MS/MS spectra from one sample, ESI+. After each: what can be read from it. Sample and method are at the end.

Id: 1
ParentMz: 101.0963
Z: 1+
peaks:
  55.0549: 77  # C4H7+
  57.0705: 4
  59.0497: 9  # C3H7O+
  59.9308: 3
  83.0859: 100  # C6H11+
  101.0963: 18  # C6H13O+ (precursor)
Interpretation: C6H13O+; most likely C6H12O as [M+H]+. No structure assigned. (p = 0.74). RT = 6.9 min

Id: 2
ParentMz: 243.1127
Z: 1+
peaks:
  89.0601: 3
  97.0288: 3
  98.9845: 5
  141.0345: 4
  156.0810: 4  # C11H10N+
  160.0759: 16  # C10H10NO+
  184.0759: 100  # C12H10NO+
  226.0866: 5  # C14H12NO2+
  243.1128: 35  # C14H15N2O2+ (precursor)
Interpretation: Precursor ion composition C14H15N2O2+; no structure assigned. RT = 7.7 min

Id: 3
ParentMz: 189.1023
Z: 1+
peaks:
  112.0759: 5  # C6H10NO+
  113.9637: 1
  160.0758: 70  # C10H10NO+
  161.0710: 3
  162.0914: 32  # C10H12NO+
  171.0916: 2
  172.0757: 10  # C11H10NO+
  174.0787: 3
  189.1024: 100  # C11H13N2O+ (precursor)
Interpretation: Ion formula C11H13N2O+; adduct and structure open. (p = 1.00). RT = 6.6 min

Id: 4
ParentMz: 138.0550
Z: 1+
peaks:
  96.0446: 77  # C5H6NO+
  124.0394: 100  # C6H6NO2+
  128.9508: 3
  138.0551: 29  # C7H8NO2+ (precursor)
Interpretation: Ion formula C7H8NO2+; adduct and structure open. (p = 1.00). RT = 6.5 min

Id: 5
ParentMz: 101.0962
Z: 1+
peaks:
  55.0548: 75  # C4H7+
  57.0704: 3
  59.0497: 11  # C3H7O+
  59.9308: 3
  83.0859: 100  # C6H11+
  101.0962: 16  # C6H13O+ (precursor)
Interpretation: C6H13O+; most likely C6H12O as [M+H]+. No structure assigned. (p = 0.74). RT = 7.4 min

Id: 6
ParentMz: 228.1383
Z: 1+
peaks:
  146.0602: 6  # C9H8NO+
  170.0601: 8  # C11H8NO+
  172.0758: 62  # C11H10NO+
  184.0759: 11  # C12H10NO+
  185.0838: 13  # C12H11NO+•
  186.0915: 26  # C12H12NO+
  199.0995: 13  # C13H13NO+•
  200.1072: 6  # C13H14NO+
  213.1151: 6
  228.1383: 100  # C15H18NO+ (precursor)
Interpretation: Ion formula C15H18NO+; adduct and structure open. (p = 0.99). RT = 7.5 min

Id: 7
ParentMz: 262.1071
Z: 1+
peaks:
  85.0288: 19  # C4H5O2+
  118.0652: 23  # C8H8N+
  130.0653: 100  # C9H8N+
  146.0603: 19  # C9H8NO+
  158.0602: 49  # C10H8NO+
  172.0758: 19  # C11H10NO+
  184.0758: 32  # C12H10NO+
  198.0918: 19  # C13H12NO+
  244.0968: 69  # C14H14NO3+
  262.1072: 41  # C14H16NO4+ (precursor)
Interpretation: The ion is best explained as C14H16NO4+. RT = 6.7 min

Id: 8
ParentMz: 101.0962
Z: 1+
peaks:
  55.0549: 77  # C4H7+
  57.0705: 3
  59.0497: 9  # C3H7O+
  59.9308: 3
  83.0859: 100  # C6H11+
  101.0963: 15  # C6H13O+ (precursor)
Interpretation: C6H13O+; most likely C6H12O as [M+H]+. No structure assigned. (p = 0.74). RT = 7.7 min

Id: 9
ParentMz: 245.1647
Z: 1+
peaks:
  146.0602: 2
  172.0758: 24  # C11H10NO+
  185.0834: 3
  186.0915: 8  # C12H12NO+
  199.0993: 3
  203.9042: 3
  228.1384: 100  # C15H18NO+
  245.1649: 18  # C15H21N2O+ (precursor)
Interpretation: C15H21N2O+; most likely C15H20N2O as [M+H]+. No structure assigned. (p = 0.84). RT = 7.6 min

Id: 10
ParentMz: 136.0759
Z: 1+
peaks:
  55.9350: 11
  76.9334: 7
  90.9480: 5
  91.0545: 100  # C7H7+
  94.9437: 5
  108.0445: 8  # C6H6NO+
  117.9596: 7
  118.0652: 6  # C8H8N+
  119.0493: 55  # C8H7O+
  136.0758: 72  # C8H10NO+ (precursor)
Interpretation: Ion formula C8H10NO+; adduct and structure open. (p = 1.00). RT = 7.5 min

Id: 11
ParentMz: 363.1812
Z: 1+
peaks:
  160.0758: 78  # C10H10NO+
  187.0867: 10  # C11H11N2O+
  204.1133: 28  # C11H14N3O+
  363.1814: 100  # C21H23N4O2+ (precursor)
Interpretation: C21H23N4O2+; most likely C21H22N4O2 as [M+H]+. No structure assigned. (p = 0.95). RT = 6.9 min

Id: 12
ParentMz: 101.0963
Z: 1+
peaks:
  53.0028: 2
  55.0549: 80  # C4H7+
  57.0705: 4
  59.0497: 9  # C3H7O+
  59.9308: 3
  83.0859: 100  # C6H11+
  101.0963: 15  # C6H13O+ (precursor)
Interpretation: C6H13O+; most likely C6H12O as [M+H]+. No structure assigned. (p = 0.74). RT = 6.8 min

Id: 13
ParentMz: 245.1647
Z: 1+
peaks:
  70.0656: 84  # C4H8N+
  98.0602: 4
  120.0808: 49  # C8H10N+
  154.0737: 14
  172.0757: 18  # C11H10NO+
  172.1121: 5  # C12H14N+
  186.0915: 8  # C12H12NO+
  217.1336: 23  # C13H17N2O+
  228.1383: 100  # C15H18NO+
  245.1644: 25  # C15H21N2O+ (precursor)
Interpretation: C15H21N2O+; most likely C15H20N2O as [M+H]+. No structure assigned. (p = 0.72). RT = 7.5 min

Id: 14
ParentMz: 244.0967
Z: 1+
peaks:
  97.0286: 19  # C5H5O2+
  130.0653: 19  # C9H8N+
  156.0809: 11  # C11H10N+
  158.0602: 29  # C10H8NO+
  170.0965: 9  # C12H12N+
  184.0758: 15  # C12H10NO+
  198.0916: 14  # C13H12NO+
  214.0865: 13  # C13H12NO2+
  226.0865: 14  # C14H12NO2+
  244.0968: 100  # C14H14NO3+ (precursor)
Interpretation: Precursor ion composition C14H14NO3+; no structure assigned. RT = 6.6 min

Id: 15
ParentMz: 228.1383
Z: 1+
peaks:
  146.0601: 7  # C9H8NO+
  163.9404: 9
  170.0602: 17  # C11H8NO+
  171.0681: 15  # C11H9NO+•
  172.0758: 100  # C11H10NO+
  184.0757: 7  # C12H10NO+
  185.0836: 21  # C12H11NO+•
  186.0915: 25  # C12H12NO+
  199.0993: 16  # C13H13NO+•
  228.1383: 93  # C15H18NO+ (precursor)
Interpretation: Ion formula C15H18NO+; adduct and structure open. (p = 0.99) Possibly an in-source product of scan 9. RT = 7.6 min

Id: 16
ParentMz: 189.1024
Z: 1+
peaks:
  113.9639: 5
  160.0759: 100  # C10H10NO+
  162.0915: 23  # C10H12NO+
  172.0759: 9  # C11H10NO+
  174.0787: 2
  189.1024: 75  # C11H13N2O+ (precursor)
Interpretation: Ion formula C11H13N2O+; adduct and structure open. (p = 1.00). RT = 6.8 min

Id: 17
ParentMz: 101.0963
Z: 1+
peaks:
  55.0549: 75  # C4H7+
  57.0705: 4
  59.0498: 10  # C3H7O+
  59.9308: 3
  83.0859: 100  # C6H11+
  101.0963: 16  # C6H13O+ (precursor)
Interpretation: C6H13O+; most likely C6H12O as [M+H]+. No structure assigned. (p = 0.74). RT = 7.1 min

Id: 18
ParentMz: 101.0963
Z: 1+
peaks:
  53.0028: 2
  55.0548: 80  # C4H7+
  57.0705: 3
  59.0497: 10  # C3H7O+
  59.9308: 3
  83.0858: 100  # C6H11+
  101.0962: 17  # C6H13O+ (precursor)
Interpretation: C6H13O+; most likely C6H12O as [M+H]+. No structure assigned. (p = 0.74). RT = 7.6 min

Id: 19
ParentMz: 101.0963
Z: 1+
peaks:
  55.0549: 78  # C4H7+
  57.0705: 3
  59.0497: 10  # C3H7O+
  59.9308: 4
  83.0859: 100  # C6H11+
  101.0963: 17  # C6H13O+ (precursor)
Interpretation: Ion formula C6H13O+; adduct and structure open. (p = 1.00). RT = 7.5 min

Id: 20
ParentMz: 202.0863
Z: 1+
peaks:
  156.0808: 2  # C11H10N+
  159.0680: 1
  160.0758: 33  # C10H10NO+
  161.0790: 2
  174.0912: 2  # C11H12NO+
  184.0758: 17  # C12H10NO+
  202.0865: 100  # C12H12NO2+ (precursor)
Interpretation: Precursor ion composition C12H12NO2+; no structure assigned. RT = 6.6 min

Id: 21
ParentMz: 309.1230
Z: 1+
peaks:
  105.0336: 62  # C7H5O+
  146.0603: 3
  160.0759: 42  # C10H10NO+
  250.0861: 5  # C16H12NO2+
  262.0865: 3
  264.1020: 2
  274.0864: 4
  291.1125: 47  # C18H15N2O2+
  292.0966: 100  # C18H14NO3+
  309.1226: 32  # C18H17N2O3+ (precursor)
Interpretation: C18H17N2O3+; most likely C18H16N2O3 as [M+H]+. No structure assigned. (p = 0.98). RT = 7.8 min

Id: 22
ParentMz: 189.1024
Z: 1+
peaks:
  112.0758: 2
  113.9638: 3
  122.9689: 2
  131.9746: 3
  148.0395: 2
  160.0758: 46  # C10H10NO+
  162.0914: 29  # C10H12NO+
  172.0758: 10  # C11H10NO+
  174.0790: 3
  189.1024: 100  # C11H13N2O+ (precursor)
Interpretation: Ion formula C11H13N2O+; adduct and structure open. Possibly formed in the source. (p = 1.00). RT = 6.7 min

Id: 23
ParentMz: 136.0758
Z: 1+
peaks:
  55.9350: 8
  72.9376: 3
  76.9334: 5
  90.9480: 4
  91.0545: 100  # C7H7+
  94.9439: 3
  117.9597: 5
  118.0652: 5  # C8H8N+
  119.0493: 54  # C8H7O+
  136.0759: 68  # C8H10NO+ (precursor)
Interpretation: Ion formula C8H10NO+; adduct and structure open. (p = 1.00). RT = 6.8 min

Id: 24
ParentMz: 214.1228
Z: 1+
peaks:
  131.9299: 4
  146.0602: 8  # C9H8NO+
  170.0601: 16  # C11H8NO+
  171.0681: 19  # C11H9NO+•
  172.0758: 68  # C11H10NO+
  184.0755: 6  # C12H10NO+
  185.0837: 29  # C12H11NO+•
  186.0913: 3  # C12H12NO+
  199.0995: 10  # C13H13NO+•
  214.1229: 100  # C14H16NO+ (precursor)
Interpretation: Ion formula C14H16NO+; adduct and structure open. (p = 0.99). RT = 6.9 min

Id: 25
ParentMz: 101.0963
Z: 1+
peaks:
  53.0392: 2
  55.0549: 81  # C4H7+
  57.0705: 4
  59.0497: 9  # C3H7O+
  59.9308: 3
  83.0859: 100  # C6H11+
  101.0963: 17  # C6H13O+ (precursor)
Interpretation: Ion formula C6H13O+; adduct and structure open. (p = 1.00). RT = 7.3 min

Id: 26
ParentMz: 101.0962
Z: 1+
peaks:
  55.0549: 78  # C4H7+
  57.0705: 3
  59.0497: 10  # C3H7O+
  59.9308: 3
  83.0859: 100  # C6H11+
  101.0963: 14  # C6H13O+ (precursor)
Interpretation: C6H13O+; most likely C6H12O as [M+H]+. No structure assigned. (p = 0.74). RT = 6.7 min

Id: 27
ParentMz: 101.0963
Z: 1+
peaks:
  55.0549: 79  # C4H7+
  57.0705: 3
  59.0498: 10  # C3H7O+
  59.9308: 3
  83.0859: 100  # C6H11+
  101.0963: 17  # C6H13O+ (precursor)
Interpretation: C6H13O+; most likely C6H12O as [M+H]+. No structure assigned. (p = 0.74). RT = 7.2 min

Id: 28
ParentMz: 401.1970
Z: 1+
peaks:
  86.0968: 6  # C5H12N+
  160.0758: 37  # C10H10NO+
  187.0874: 6  # C11H11N2O+
  201.1024: 23  # C12H13N2O+
  215.1183: 12  # C13H15N2O+
  228.1130: 22  # C13H14N3O+
  242.1291: 12  # C14H16N3O+
  254.1291: 9  # C15H16N3O+
  384.1718: 10  # C24H22N3O2+
  401.1978: 100  # C24H25N4O2+ (precursor)
Interpretation: Ion formula C24H25N4O2+; adduct and structure open. (p = 0.97). RT = 6.8 min

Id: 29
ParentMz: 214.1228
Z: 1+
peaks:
  131.9299: 15
  146.0602: 6  # C9H8NO+
  149.9405: 20
  160.0759: 9  # C10H10NO+
  170.0602: 12  # C11H8NO+
  171.0680: 17  # C11H9NO+•
  172.0758: 67  # C11H10NO+
  185.0836: 33  # C12H11NO+•
  199.0994: 15  # C13H13NO+•
  214.1228: 100  # C14H16NO+ (precursor)
Interpretation: Ion formula C14H16NO+; adduct and structure open. (p = 0.99). RT = 7.0 min

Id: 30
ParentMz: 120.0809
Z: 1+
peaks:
  65.0391: 5  # C5H5+
  74.0605: 4
  78.9309: 7
  78.9974: 7
  92.0497: 30  # C6H6N+
  93.0702: 9  # C7H9+
  96.9414: 5
  97.0078: 27
  103.0544: 30  # C8H7+
  120.0809: 100  # C8H10N+ (precursor)
Interpretation: Ion formula C8H10N+; adduct and structure open. (p = 1.00). RT = 6.8 min

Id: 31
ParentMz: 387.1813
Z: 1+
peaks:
  160.0759: 23  # C10H10NO+
  172.0760: 3  # C11H10NO+
  187.0868: 7  # C11H11N2O+
  199.0872: 3  # C12H11N2O+
  201.1025: 28  # C12H13N2O+
  228.1133: 39  # C13H14N3O+
  240.1130: 16  # C14H14N3O+
  344.1402: 2  # C21H18N3O2+
  370.1554: 8  # C23H20N3O2+
  387.1820: 100  # C23H23N4O2+ (precursor)
Interpretation: C23H23N4O2+; most likely C23H22N4O2 as [M+H]+. No structure assigned. (p = 0.86). RT = 6.6 min

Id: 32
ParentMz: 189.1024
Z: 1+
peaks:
  112.0758: 3  # C6H10NO+
  113.9637: 7
  131.9742: 3
  148.0394: 4
  160.0758: 41  # C10H10NO+
  161.0711: 3  # C9H9N2O+
  162.0914: 32  # C10H12NO+
  172.0759: 13  # C11H10NO+
  174.0789: 4  # C10H10N2O+•
  189.1023: 100  # C11H13N2O+ (precursor)
Interpretation: Ion formula C11H13N2O+; adduct and structure open. (p = 1.00). RT = 7.4 min

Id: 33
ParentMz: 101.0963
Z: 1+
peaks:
  55.0549: 75  # C4H7+
  57.0705: 3
  59.0497: 8  # C3H7O+
  59.9308: 3
  83.0859: 100  # C6H11+
  101.0963: 15  # C6H13O+ (precursor)
Interpretation: C6H13O+; most likely C6H12O as [M+H]+. No structure assigned. (p = 0.74). RT = 7.0 min

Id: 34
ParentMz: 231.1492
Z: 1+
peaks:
  160.0758: 2
  171.0682: 3
  172.0758: 21  # C11H10NO+
  185.0837: 7
  199.0993: 3
  214.1229: 100  # C14H16NO+
  231.1492: 18  # C14H19N2O+ (precursor)
Interpretation: C14H19N2O+; most likely C14H18N2O as [M+H]+. No structure assigned. (p = 0.89). RT = 6.9 min.
Ranked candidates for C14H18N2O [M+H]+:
0.08 1-propyl-2,3,4,9-tetrahydro-1H-pyrido[3,4-b]indol-6-ol, CCCC1NCCc2c1[nH]c1ccc(O)cc21
0.04 8-amino-6-ethyl-6,7,8,9-tetrahydro-5H-carbazol-3-ol, CCC1Cc2c([nH]c3ccc(O)cc23)C(N)C1
0.88 something else

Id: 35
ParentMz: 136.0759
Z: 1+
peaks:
  55.9350: 9
  72.9375: 5
  76.9333: 8
  90.9480: 6
  91.0545: 100  # C7H7+
  94.9439: 6
  108.0446: 8  # C6H6NO+
  117.9596: 7
  119.0493: 45  # C8H7O+
  136.0759: 65  # C8H10NO+ (precursor)
Interpretation: Ion formula C8H10NO+; adduct and structure open. (p = 1.00). RT = 7.6 min

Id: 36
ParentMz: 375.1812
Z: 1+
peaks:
  160.0758: 23  # C10H10NO+
  172.0758: 1  # C11H10NO+
  175.0870: 1  # C10H11N2O+
  187.0868: 18  # C11H11N2O+
  189.1024: 3  # C11H13N2O+
  199.0869: 1  # C12H11N2O+
  204.1132: 1
  216.1133: 23  # C12H14N3O+
  228.1133: 2  # C13H14N3O+
  375.1815: 100  # C22H23N4O2+ (precursor)
Interpretation: C22H23N4O2+; most likely C22H22N4O2 as [M+H]+. No structure assigned. (p = 0.92). RT = 6.9 min

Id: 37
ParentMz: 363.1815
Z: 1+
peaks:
  160.0758: 80  # C10H10NO+
  177.1020: 2
  187.0868: 10  # C11H11N2O+
  204.1133: 24  # C11H14N3O+
  363.1815: 100  # C21H23N4O2+ (precursor)
Interpretation: C21H23N4O2+; most likely C21H22N4O2 as [M+H]+. No structure assigned. (p = 0.95). RT = 7.0 min

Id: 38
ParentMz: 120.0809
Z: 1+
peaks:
  65.0391: 7  # C5H5+
  78.9309: 4
  78.9974: 4
  91.0545: 3  # C7H7+
  92.0497: 42  # C6H6N+
  93.0702: 8  # C7H9+
  96.9412: 3
  97.0078: 14
  103.0544: 32  # C8H7+
  120.0809: 100  # C8H10N+ (precursor)
Interpretation: Ion formula C8H10N+; adduct and structure open. (p = 1.00). RT = 7.5 min

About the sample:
Sample origin: Caenorhabditis elegans
MS platform: Q Exactive HF
Genotype: wild type
Material: worm body (endo-metabolome)
Method: positive mode, MS2 top10
Strain: N2 (wild type)
Dataset: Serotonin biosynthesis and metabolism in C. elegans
